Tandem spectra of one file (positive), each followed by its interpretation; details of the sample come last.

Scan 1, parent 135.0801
[107.0493,1.00] (C7H7O+ (loss of C2H4))
[135.0802,0.69] (C9H11O+ (precursor))
[84.9604,0.54]
[91.0550,0.51] (C7H7+ (loss of C2H4O))
[95.0492,0.39] (C6H7O+ (loss of C3H4))
[55.9353,0.23]
[79.0549,0.18] (C6H7+ (loss of C3H4O))
Best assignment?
Ion formula C9H11O+; adduct and structure open. RT 25.7 min. CE 30.

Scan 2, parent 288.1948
[119.0863,1.00] (C9H11+)
[135.0801,0.28] (C9H11O+)
[107.0500,0.20] (C7H7O+)
[95.0501,0.09] (C6H7O+)
What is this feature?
Likely formula C18H22O2 ([M+NH4]+, ion C18H26NO2+). Likely class: Benzene and substituted derivatives. RT 25.8 min. CE 30.
Candidates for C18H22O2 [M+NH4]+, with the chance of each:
- 0.10 Dicumyl peroxide, CC(C)(OOC(C)(C)c1ccccc1)c1ccccc1
- 0.90 something else

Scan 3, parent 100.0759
[100.0759,1.00] (C5H10NO+ (precursor))
[55.0552,0.17] (C4H7+ (loss of CH3NO))
[83.0136,0.13]
[72.0451,0.04] (C3H6NO+ (loss of C2H4))
[71.0498,0.04] (C4H7O+ (loss of CH3N))
[58.0294,0.04] (C2H4NO+ (loss of C3H6))
[56.0506,0.03] (C3H6N+ (loss of C2H4O))
[82.0296,0.03]
[57.0708,0.02] (C4H9+ (loss of HNCO))
[68.9830,0.02]
[60.0822,0.02]
What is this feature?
Ion formula C5H10NO+; adduct and structure open. RT 25.8 min. CE 30.

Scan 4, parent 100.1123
[55.0552,1.00] (C4H7+ (loss of C2H7N))
[83.0860,0.94] (C6H11+ (loss of NH3))
[72.0451,0.31]
[58.0298,0.28]
[56.0502,0.21] (C3H6N+ (loss of C3H8))
[69.0341,0.20]
[82.0655,0.19]
[71.0498,0.18]
[59.0501,0.14]
[81.0706,0.13]
[57.0708,0.11] (C4H9+ (loss of C2H5N))
[69.9955,0.08]
Annotation?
Likely formula C6H13N ([M+H]+, ion C6H14N+). RT 25.8 min. CE 30.
Candidates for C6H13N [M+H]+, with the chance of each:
- 0.43 Cyclohexylamine, NC1CCCCC1
- 0.57 something else

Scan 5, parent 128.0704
[128.0704,1.00] (C6H10NO2+ (precursor))
[82.0655,0.82] (C5H8N+ (loss of CH2O2))
[83.0861,0.68]
[100.0759,0.29] (C5H10NO+ (loss of CO))
[110.0598,0.27] (C6H8NO+ (loss of H2O))
[72.9360,0.22]
[62.0808,0.21]
[73.8929,0.19]
What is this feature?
Ion formula C6H10NO2+; adduct and structure open. RT 25.8 min. CE 30.

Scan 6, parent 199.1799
[74.0970,1.00] (C4H12N+)
[199.1804,0.68] (C11H23N2O+ (precursor))
[100.0758,0.32] (C5H10NO+ (loss of C6H13N))
[83.0861,0.11] (C6H11+)
[69.0706,0.11] (C5H9+)
[81.0706,0.08] (C6H9+)
[121.1009,0.07] (C9H13+ (loss of C2H10N2O))
[71.0498,0.06] (C4H7O+)
[111.1175,0.06] (C8H15+ (loss of C3H8N2O))
[89.9405,0.05]
[85.0652,0.04] (C5H9O+)
[95.0862,0.04] (C7H11+)
[72.0451,0.04] (C3H6NO+)
[57.0704,0.04] (C4H9+)
[109.9186,0.03]
Which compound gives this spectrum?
Likely formula C11H22N2O ([M+H]+, ion C11H23N2O+). Likely class: Organic carbonic acids and derivatives. RT 25.8 min. CE 30.
Candidates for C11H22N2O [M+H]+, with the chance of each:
- 0.27 3-cyclohexyl-1,1-diethylurea, CCN(CC)C(=O)NC1CCCCC1
- 0.73 something else

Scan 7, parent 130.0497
[84.0454,1.00] (C4H6NO+ (loss of CH2O2))
[130.0494,0.25] (C5H8NO3+ (precursor))
[86.0069,0.11]
[84.9604,0.06]
What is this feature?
Ion formula C5H8NO3+; adduct and structure open. Likely class: Carboxylic acids and derivatives. RT 25.8 min. CE 30.
Candidates, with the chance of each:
- 0.30 glutamic acid, NC(CCC(=O)O)C(=O)O as [M+H-H2O]+
- 0.18 Pyroglutamic acid, O=C1CCC(C(=O)O)N1 as [M+H]+
- 0.06 4-hydroxy-2,3-dihydro-1H-pyrrole-2-carboxylic acid, O=C(O)C1CC(O)=CN1 as [M+H]+
- 0.03 1-formylazetidine-2-carboxylic acid, O=CN1CCC1C(=O)O as [M+H]+
- 0.43 something else

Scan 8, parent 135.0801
[107.0499,1.00] (C7H7O+ (loss of C2H4))
[135.0802,0.76] (C9H11O+ (precursor))
[84.9604,0.49]
[91.0550,0.47] (C7H7+ (loss of C2H4O))
[55.9353,0.27]
[72.9378,0.21]
Best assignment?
Ion formula C9H11O+; adduct and structure open. RT 25.9 min. CE 30.
Candidates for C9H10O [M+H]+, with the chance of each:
- 0.13 anol, CC=Cc1ccc(O)cc1
- 0.04 5-INDANOL, Oc1ccc2c(c1)CCC2
- 0.83 something else

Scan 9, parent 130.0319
[84.0453,1.00] (C4H6NO+ (loss of CH2S))
[86.0067,0.14] (C3H4NS+ (loss of C2H4O))
[84.9604,0.09]
What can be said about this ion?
Ion formula C5H8NOS+; adduct and structure open. May be an in-source fragment. RT 25.9 min. CE 30.

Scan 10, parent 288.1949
[119.0863,1.00] (C9H11+)
[135.0801,0.28] (C9H11O+)
[107.0502,0.18] (C7H7O+)
[95.0492,0.08] (C6H7O+)
[146.8539,0.04]
Annotation?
Likely formula C18H22O2 ([M+NH4]+, ion C18H26NO2+). Likely class: Benzene and substituted derivatives. RT 25.9 min. CE 30.
Candidates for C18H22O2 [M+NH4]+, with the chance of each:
- 0.10 Dicumyl peroxide, CC(C)(OOC(C)(C)c1ccccc1)c1ccccc1
- 0.90 something else

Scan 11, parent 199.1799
[74.0970,1.00] (C4H12N+)
[199.1807,0.62] (C11H23N2O+ (precursor))
[100.0760,0.37] (C5H10NO+ (loss of C6H13N))
[69.0706,0.12] (C5H9+)
[83.0861,0.12] (C6H11+)
[72.0451,0.10] (C3H6NO+)
[81.0706,0.07] (C6H9+)
[163.1483,0.06]
[111.1175,0.06] (C8H15+ (loss of C3H8N2O))
[107.0858,0.05] (C8H11+ (loss of C3H12N2O))
[95.0862,0.04] (C7H11+)
[121.1009,0.04] (C9H13+ (loss of C2H10N2O))
[57.0708,0.04] (C4H9+)
[107.9507,0.04]
[181.1581,0.04]
[97.0653,0.03]
What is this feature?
Likely formula C11H22N2O ([M+H]+, ion C11H23N2O+). Likely class: Organic carbonic acids and derivatives. RT 26.0 min. CE 30.
Candidates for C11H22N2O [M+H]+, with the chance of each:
- 0.26 3-cyclohexyl-1,1-diethylurea, CCN(CC)C(=O)NC1CCCCC1
- 0.74 something else

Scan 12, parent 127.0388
[127.0390,1.00] (C6H7O3+ (precursor))
[109.0289,0.17] (C6H5O2+ (loss of H2O))
[82.0655,0.12]
[71.0498,0.07] (C4H7O+ (loss of C2O2))
[86.0568,0.06]
What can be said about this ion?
Ion formula C6H7O3+; adduct and structure open. RT 26.1 min. CE 30.

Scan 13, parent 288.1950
[119.0862,1.00] (C9H11+)
[135.0797,0.25]
[107.0500,0.21] (C7H7O+)
[152.9591,0.05]
[96.9194,0.05]
[95.0492,0.05] (C6H7O+)
[145.8581,0.05]
[92.9617,0.05]
[109.1413,0.04]
Best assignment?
Likely formula C18H22O2 ([M+NH4]+, ion C18H26NO2+). Likely class: Benzene and substituted derivatives. RT 26.1 min. CE 30.
Candidates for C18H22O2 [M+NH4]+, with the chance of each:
- 0.10 Dicumyl peroxide, CC(C)(OOC(C)(C)c1ccccc1)c1ccccc1
- 0.90 something else

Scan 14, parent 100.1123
[83.0861,1.00] (C6H11+ (loss of NH3))
[55.0551,0.80] (C4H7+ (loss of C2H7N))
[72.0451,0.36]
[82.0296,0.27]
[56.0506,0.18] (C3H6N+ (loss of C3H8))
[71.0498,0.17]
[69.0341,0.15]
[58.0663,0.14] (C3H8N+ (loss of C3H6))
[59.0501,0.11]
[57.0708,0.10] (C4H9+ (loss of C2H5N))
[65.9711,0.09]
Best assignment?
Likely formula C6H13N ([M+H]+, ion C6H14N+). RT 26.1 min. CE 30.
Candidates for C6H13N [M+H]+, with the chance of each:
- 0.43 Cyclohexylamine, NC1CCCCC1
- 0.57 something else

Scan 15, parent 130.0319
[84.0453,1.00] (C4H6NO+ (loss of CH2S))
[86.0068,0.14] (C3H4NS+ (loss of C2H4O))
[84.9604,0.09]
Annotation?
Ion formula C5H8NOS+; adduct and structure open. May be an in-source fragment. RT 26.1 min. CE 30.

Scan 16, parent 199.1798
[74.0970,1.00] (C4H12N+)
[199.1809,0.71] (C11H23N2O+ (precursor))
[100.0759,0.35] (C5H10NO+ (loss of C6H13N))
[69.0706,0.13] (C5H9+)
[72.0451,0.13] (C3H6NO+)
[111.1175,0.09] (C8H15+ (loss of C3H8N2O))
[83.0861,0.07] (C6H11+)
[81.0706,0.06] (C6H9+)
[163.1483,0.06]
[95.0862,0.05] (C7H11+)
[121.1009,0.05] (C9H13+ (loss of C2H10N2O))
[57.0708,0.05] (C4H9+)
[107.0858,0.05] (C8H11+ (loss of C3H12N2O))
[93.0706,0.05] (C7H9+)
[117.0664,0.04]
[97.0653,0.04]
[89.9405,0.04]
[67.0551,0.04]
[85.0652,0.03]
What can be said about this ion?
Likely formula C11H22N2O ([M+H]+, ion C11H23N2O+). Likely class: Organic carbonic acids and derivatives. RT 26.2 min. CE 30.
Candidates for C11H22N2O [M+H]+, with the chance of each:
- 0.26 3-cyclohexyl-1,1-diethylurea, CCN(CC)C(=O)NC1CCCCC1
- 0.74 something else

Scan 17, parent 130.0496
[84.0453,1.00] (C4H6NO+ (loss of CH2O2))
[130.0506,0.19] (C5H8NO3+ (precursor))
[86.0068,0.10]
[84.9604,0.05]
What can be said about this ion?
Ion formula C5H8NO3+; adduct and structure open. Likely class: Carboxylic acids and derivatives. RT 26.2 min. CE 30.
Candidates, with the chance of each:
- 0.30 glutamic acid, NC(CCC(=O)O)C(=O)O as [M+H-H2O]+
- 0.18 Pyroglutamic acid, O=C1CCC(C(=O)O)N1 as [M+H]+
- 0.06 4-hydroxy-2,3-dihydro-1H-pyrrole-2-carboxylic acid, O=C(O)C1CC(O)=CN1 as [M+H]+
- 0.03 1-formylazetidine-2-carboxylic acid, O=CN1CCC1C(=O)O as [M+H]+
- 0.43 something else

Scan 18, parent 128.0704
[128.0705,1.00] (C6H10NO2+ (precursor))
[82.0655,0.76] (C5H8N+ (loss of CH2O2))
[83.0861,0.47]
[100.0759,0.43] (C5H10NO+ (loss of CO))
[72.9378,0.19]
[65.9213,0.17]
[79.0162,0.17]
Best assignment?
Ion formula C6H10NO2+; adduct and structure open. RT 26.2 min. CE 30.
Candidates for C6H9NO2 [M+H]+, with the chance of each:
- 0.14 3-hydroxy-4-methyl-3,4-dihydro-2H-pyrrole-5-carbaldehyde, CC1C(C=O)=NCC1O
- 0.07 3,5-dimethyl-2,3-dihydro-1,4-oxazin-6-one, CC1=NC(C)COC1=O
- 0.79 something else

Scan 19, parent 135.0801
[107.0491,1.00] (C7H7O+ (loss of C2H4))
[135.0802,0.75] (C9H11O+ (precursor))
[91.0550,0.40] (C7H7+ (loss of C2H4O))
[95.0492,0.34] (C6H7O+ (loss of C3H4))
[84.9604,0.34]
[90.9488,0.24]
[55.9353,0.23]
[104.9490,0.18]
[72.9366,0.17]
[53.0394,0.17] (C4H5+ (loss of C5H6O))
[64.9822,0.16]
Best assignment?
Ion formula C9H11O+; adduct and structure open. RT 26.3 min. CE 30.

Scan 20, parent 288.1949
[119.0863,1.00] (C9H11+)
[135.0804,0.28] (C9H11O+)
[107.0497,0.22] (C7H7O+)
[95.0492,0.07] (C6H7O+)
[58.9268,0.05]
[61.9349,0.04]
[116.9188,0.04]
[64.0149,0.04]
Which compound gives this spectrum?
Ion formula C18H26NO2+; adduct and structure open. Likely class: Benzene and substituted derivatives. RT 26.3 min. CE 30.

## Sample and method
Source: Homo sapiens
MS platform: Agilent 6545 QTOF
Sample metadata: extract: 80% methanol; material: breast cancer cells; strain: MDA-MB-231; genotype: control (empty vector); chromatography: Reversed phase; Agilent InfityLab Poroshell 120 SB-C18 (100 x 2.1mm, 2.7um)
Title: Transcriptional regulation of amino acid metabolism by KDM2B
